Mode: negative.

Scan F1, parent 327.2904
+++, 50-100%	327.290 [C20H39O3- (precursor)]
+, 0-10%	70.879 83.049 141.128 [C9H17O-] 167.144 [C11H19O-] 169.159 281.285 [C19H37O- loss of CH2O2] 309.280 [C20H37O2- loss of H2O] 325.275
Assignment: The ion is C20H39O3-. Likely class: Fatty Acyls. Estimated probability 1.00. CE 27.5.

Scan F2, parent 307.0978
+++, 50-100%	292.074 [C18H12O4-•] 307.098 [C19H15O4- (precursor)]
++, 10-50%	235.076 [C16H11O2- loss of C3H4O2] 263.071 [C17H11O3- loss of C2H4O] 291.066 [C18H11O4- loss of CH4]
+, 0-10%	79.956 96.959 130.042 133.028 161.024 162.031 171.045 177.054 179.034 207.082 219.081 234.069 236.084 241.051 245.060 246.068 247.076 249.055 264.078 267.066 274.064 275.071 293.078
Assignment: Ion C19H15O4-, likely [M-H]- of C19H16O4; structure open. Estimated probability 0.98. CE 27.5.

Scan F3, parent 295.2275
+++, 50-100%	295.228 [C18H31O3- (precursor)]
+, 0-10%	59.012 93.081 109.065 178.090 265.217 [C17H29O2- loss of CH2O] 277.217 [C18H29O2- loss of H2O] 293.212
Assignment: The ion is C18H31O3-. Likely class: Fatty Acyls. Estimated probability 1.00. CE 27.5.

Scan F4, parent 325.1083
+++, 50-100%	295.061 [C17H11O5- loss of C2H6] 310.085 [C18H14O5-•] 325.108 [C19H17O5- (precursor)]
++, 10-50%	237.055 267.066 [C16H11O4- loss of C3H6O]
+, 0-10%	121.028 195.045 195.081 211.076 221.060 223.076 224.047 238.063 239.071 [C15H11O3- loss of C4H6O2] 248.048 249.055 [C16H9O3- loss of C3H8O2] 250.063 251.034 251.072 265.050 266.058 277.050 [C17H9O4- loss of C2H8O] 278.058 279.066 281.082 296.065 309.077 311.088
Assignment: Ion C19H17O5-, likely [M-H]- of C19H18O5; structure open. Estimated probability 1.00. CE 27.5.

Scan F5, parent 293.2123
+++, 50-100%	293.212 [C18H29O3- (precursor)]
++, 10-50%	263.202 [C17H27O2- loss of CH2O] 275.202 [C18H27O2- loss of H2O]
+, 0-10%	59.012 71.012 112.920 127.075 231.212 [C17H27- loss of CH2O3] 234.018 237.185 249.222 264.205 265.216 276.205 291.197
Assignment: The ion is C18H29O3-. Likely class: Fatty Acyls. Estimated probability 1.00. CE 27.5.

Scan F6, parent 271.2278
+++, 50-100%	225.222 [C15H29O- loss of CH2O2] 271.228 [C16H31O3- (precursor)]
+, 0-10%	59.012 69.951 83.049 125.023 197.190 221.192 223.206 [C15H27O- loss of CH4O2] 226.226 253.218
Assignment: The ion is C16H31O3-. Likely class: Fatty Acyls. Estimated probability 1.00. CE 27.5.

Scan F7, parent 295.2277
+++, 50-100%	295.228 [C18H31O3- (precursor)]
++, 10-50%	195.138 277.217 [C18H29O2- loss of H2O]
+, 0-10%	57.033 59.012 71.078 113.096 118.982 137.158 164.038 177.126 179.143 196.142 201.898 262.812 277.248 278.221
Assignment: FA 18:2;O, C18H32O3, [M-H]- (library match). CE 27.5.

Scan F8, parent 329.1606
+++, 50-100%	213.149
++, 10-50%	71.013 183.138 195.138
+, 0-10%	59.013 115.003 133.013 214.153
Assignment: Not annotated. CE 27.5.

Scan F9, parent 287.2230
+++, 50-100%	287.222 [C16H31O4- (precursor)]
++, 10-50%	269.212 [C16H29O3- loss of H2O]
+, 0-10%	57.033 59.013 87.044 183.175 [C12H23O-] 199.169 211.170 [C13H23O2- loss of C3H8O2] 227.165 [C13H23O3- loss of C3H8O] 251.201 [C16H27O2- loss of 2 H2O] 267.197 270.216 283.192 285.207
Assignment: The ion is C16H31O4-. Estimated probability 1.00. CE 27.5.

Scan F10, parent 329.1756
+++, 50-100%	299.165 [C19H23O3- loss of CH2O]
++, 10-50%	255.175 329.175 [C20H25O4- (precursor)]
+, 0-10%	59.013 96.959 117.070 161.060 170.910 171.103 186.856 211.134 229.143 253.160 256.179 300.168 311.164
Assignment: Ion C20H25O4-, likely [M-H]- of C20H26O4; structure open. Estimated probability 0.99. CE 27.5.

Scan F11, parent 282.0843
+++, 50-100%	150.041 [C4H8NO5-]
++, 10-50%	133.014 [C4H5O5-] 282.084 [C10H12N5O5- (precursor)]
+, 0-10%	59.013 69.096 77.023 89.975 101.023 107.035 [C3H7O4-] 108.019 126.030
Assignment: [M-H]-, C10H13N5O5, N=c1nc(O)c2ncn(C3OC(CO)C(O)C3O)c2[nH]1, Guanosine [level 2]. Belongs to Nucleosides, nucleotides, and analogues > Purine nucleosides. CE 27.5.

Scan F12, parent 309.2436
+++, 50-100%	277.217 [C18H29O2- loss of CH4O] 309.243 [C19H33O3- (precursor)]
++, 10-50%	96.959
+, 0-10%	56.019 59.012 71.004 79.956 124.153 151.039 151.076 151.111 152.083 156.973 209.155 [C13H21O2-] 265.180 278.220 291.195
Assignment: Ion C19H33O3-, likely [M-H]- of C19H34O3; structure open. Likely class: Fatty Acyls. Estimated probability 0.97. CE 27.5.

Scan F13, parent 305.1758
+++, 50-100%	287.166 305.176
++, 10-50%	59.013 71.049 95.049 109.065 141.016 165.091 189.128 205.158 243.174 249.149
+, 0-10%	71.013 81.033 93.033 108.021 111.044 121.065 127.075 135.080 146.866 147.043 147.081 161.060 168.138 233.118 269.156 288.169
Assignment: Not annotated. CE 27.5.

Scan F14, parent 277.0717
+++, 50-100%	233.081 [C13H13O4- loss of CO2] 277.072 [C14H13O6- (precursor)]
++, 10-50%	205.086 215.071 218.058
+, 0-10%	69.879 71.013 130.041 146.036 147.044 148.052 161.060 162.067 172.052 173.059 175.039 177.091 187.075 189.055 189.091 190.063 199.039 200.047 203.034 217.050 [C12H9O4- loss of C2H4O2] 234.084 244.037 259.061 [C14H11O5- loss of H2O]
Assignment: Ion C14H13O6-, likely [M-H]- of C14H14O6; structure open. Estimated probability 0.95. CE 27.5.
Possible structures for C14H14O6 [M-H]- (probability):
  Alternarienonic acid, COc1cc(O)c(C(=O)O)c(C2=C(C)CC(O)C2=O)c1, p=0.05
  Alternarienonic acid B, COc1cc(O)cc(C2=C(C)CC(O)C2=O)c1C(=O)O, p=0.05
  COc1cc(O)c2c(c1)C(C(=O)O)=C(C)CC(O)C2=O, p=0.04
  not listed, p=0.86

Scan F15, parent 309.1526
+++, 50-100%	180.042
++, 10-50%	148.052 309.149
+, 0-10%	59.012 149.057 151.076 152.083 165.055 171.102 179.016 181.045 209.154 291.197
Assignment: No confident match or formula. CE 27.5.

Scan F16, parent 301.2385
+++, 50-100%	301.238 [C17H33O4- (precursor)]
++, 10-50%	283.228 [C17H31O3- loss of H2O]
+, 0-10%	58.005 59.012 61.987 71.049 78.958 101.060 123.007 138.032 183.175 [C12H23O-] 199.169 211.170 227.165 [C13H23O3- loss of C4H10O] 257.176 [C14H25O4- loss of C3H8] 265.217 [C17H29O2- loss of 2 H2O] 281.213 284.231 299.223
Assignment: Ion C17H33O4-, likely [M-H]- of C17H34O4; structure open. Estimated probability 0.99. CE 27.5.

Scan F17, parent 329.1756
+++, 50-100%	299.165 [C19H23O3- loss of CH2O]
++, 10-50%	255.175 [C18H23O- loss of C2H2O3] 329.176 [C20H25O4- (precursor)]
+, 0-10%	59.013 117.069 152.994 161.060 170.910 171.101 186.855 187.113 211.133 253.160 256.178 283.134 297.150 300.168 311.165
Assignment: Ion C20H25O4-, likely [M-H]- of C20H26O4; structure open. Estimated probability 0.98. CE 27.5.

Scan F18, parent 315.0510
+++, 50-100%	300.027 [C15H8O7-•] 315.051 [C16H11O7- (precursor)]
++, 10-50%	165.018 284.033 [C15H8O6-•]
+, 0-10%	65.002 95.013 107.013 123.008 133.028 134.036 136.987 137.023 151.003 192.006 211.040 [C13H7O3-] 212.047 227.035 [C13H7O4- loss of C3H4O3] 228.042 255.030 256.037 271.027 271.060 272.033 [C14H8O6-•] 283.025 285.039 287.056 [C15H11O6- loss of CO] 297.040 301.031
Assignment: The ion is C16H11O7-. Estimated probability 1.00. CE 27.5.

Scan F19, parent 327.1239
+++, 50-100%	297.077 [C17H13O5- loss of C2H6] 312.100 [C18H16O5-•] 327.123 [C19H19O5- (precursor)]
++, 10-50%	121.028 175.039 269.082 [C16H13O4- loss of C3H6O] 279.066 [C17H11O4- loss of C2H8O] 294.090 [C18H14O4-•] 309.113 [C19H17O4- loss of H2O]
+, 0-10%	147.044 190.062 191.071 222.052 223.075 233.060 237.055 239.071 249.055 251.071 261.056 [C17H9O3- loss of C2H10O2] 262.062 267.066 268.074 280.071 283.098 [C17H15O4- loss of C2H4O] 298.080 311.091 313.103
Assignment: Ion C19H19O5-, likely [M-H]- of C19H20O5; structure open. Estimated probability 1.00. CE 27.5.

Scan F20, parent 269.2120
+++, 50-100%	269.212 [C16H29O3- (precursor)]
++, 10-50%	239.201 [C15H27O2- loss of CH2O]
+, 0-10%	59.012 62.963 65.002 71.013 73.028 85.028 90.970 101.023 107.013 117.034 121.029 132.980 149.023 151.002 162.839 164.930 166.909 184.920 186.856 186.955 208.921 221.191 226.930 240.204 251.202 [C16H27O2- loss of H2O] 267.196
Assignment: The ion is C16H29O3-. Estimated probability 0.98. CE 27.5.

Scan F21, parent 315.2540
+++, 50-100%	315.254 [C18H35O4- (precursor)]
+, 0-10%	57.033 59.012 87.044 211.207 [C14H27O-] 232.975 239.201 [C15H27O2- loss of C3H8O2] 255.196 [C15H27O3- loss of C3H8O] 269.249 [C17H33O2- loss of CH2O2] 279.233 [C18H31O2- loss of 2 H2O] 295.228 297.244 [C18H33O3- loss of H2O] 298.247 313.239
Assignment: The ion is C18H35O4-. Estimated probability 0.99. CE 27.5.

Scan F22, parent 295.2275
+++, 50-100%	295.228 [C18H31O3- (precursor)]
+, 0-10%	59.012 93.081 109.065 178.090 265.217 [C17H29O2- loss of CH2O] 277.217 [C18H29O2- loss of H2O] 293.212
Assignment: The ion is C18H31O3-. Likely class: Fatty Acyls. Estimated probability 1.00. CE 27.5.

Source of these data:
Organism listed for the study: Taraxacum mongolicum
MS platform: Q Exactive
Title: Reference metabolome of Taraxacum mongolicum, several tissues, redundant spectra removed
